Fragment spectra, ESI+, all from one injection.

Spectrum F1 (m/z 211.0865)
abundant:
168.0680
less abundant:
183.0914 [C12H11N2+] / 196.0626 / 211.0865 [precursor]
low abundance:
118.0390 / 140.0501 [C10H6N+] / 141.0548 / 142.0545 / 144.0669 / 167.0599 [C11H7N2+] / 169.0706 / 179.0589 / 181.0749 [C12H9N2+] / 182.0835 / 184.0963 / 192.0674 / 193.0773 / 197.0662
Interpretation: [M+H]+, C13H10N2O, Cn1c2cccc(=O)c-2nc2ccccc21, Pyocyanin [level 2] Could also be 2-Methoxyphenazine (COc1ccc2nc3ccccc3nc2c1). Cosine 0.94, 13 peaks. RT = 18 s

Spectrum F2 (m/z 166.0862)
abundant:
103.0536 [C8H7+]
less abundant:
77.0384 [C6H5+] / 91.0547 [C7H7+] / 120.0812 [C8H10N+]
low abundance:
92.0590 / 93.0724 / 102.0445 / 104.0560 / 105.0693 / 117.0564 / 118.0618 / 119.0735 / 121.0816
Interpretation: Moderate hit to Phenylalanine, NC(Cc1ccccc1)C(=O)O; C9H11NO2 as [M+H]+. The formula is firmer than the structure. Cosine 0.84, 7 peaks. RT = 49 s

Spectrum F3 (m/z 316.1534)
abundant:
159.0673 / 183.0662 / 184.0755 / 198.0901 [C13H12NO+]
less abundant:
129.0685 [C10H9+] / 130.0631 / 156.0833 / 158.0582 [C10H8NO+] / 162.0564 / 172.0749 [C11H10NO+] / 185.0810 / 186.0550 [C11H8NO2+] / 210.0942 / 222.1030 / 224.1070 [C15H14NO+] / 254.1598 / 256.1736 / 300.1578
Interpretation: Formula C18H21NO4 ([M+H]+), rings plus double bonds: 9. No structure assigned. RT = 275 s

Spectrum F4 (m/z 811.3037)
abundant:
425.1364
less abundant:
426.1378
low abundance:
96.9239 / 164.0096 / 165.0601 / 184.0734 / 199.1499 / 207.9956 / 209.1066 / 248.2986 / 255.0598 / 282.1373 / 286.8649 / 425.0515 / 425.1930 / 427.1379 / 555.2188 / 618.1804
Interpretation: No confident match or formula. RT = 338 s

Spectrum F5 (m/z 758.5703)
abundant:
184.0743
less abundant:
451.2054 / 582.4891
low abundance:
186.0780 / 199.0213 / 211.0692 / 311.2575 [C19H35O3+] / 365.1095 / 367.2663 / 378.8961 / 430.6615 / 473.1960 / 504.3422 [C26H51NO6P+] / 570.2625 / 602.3499 / 619.1508 / 695.3795 / 758.5764
Interpretation: Lipid: PC 34:2 (C42H80NO8P, [M+H]+). RT = 391 s

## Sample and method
Source given for the study: Homo sapiens
Mass spectrometer: maXis
Preparation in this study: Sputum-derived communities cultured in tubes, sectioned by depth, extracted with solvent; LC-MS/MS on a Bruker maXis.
Sample metadata: treatment: untreated; material: sputum culture section
Project: 3D WinCF Tubes
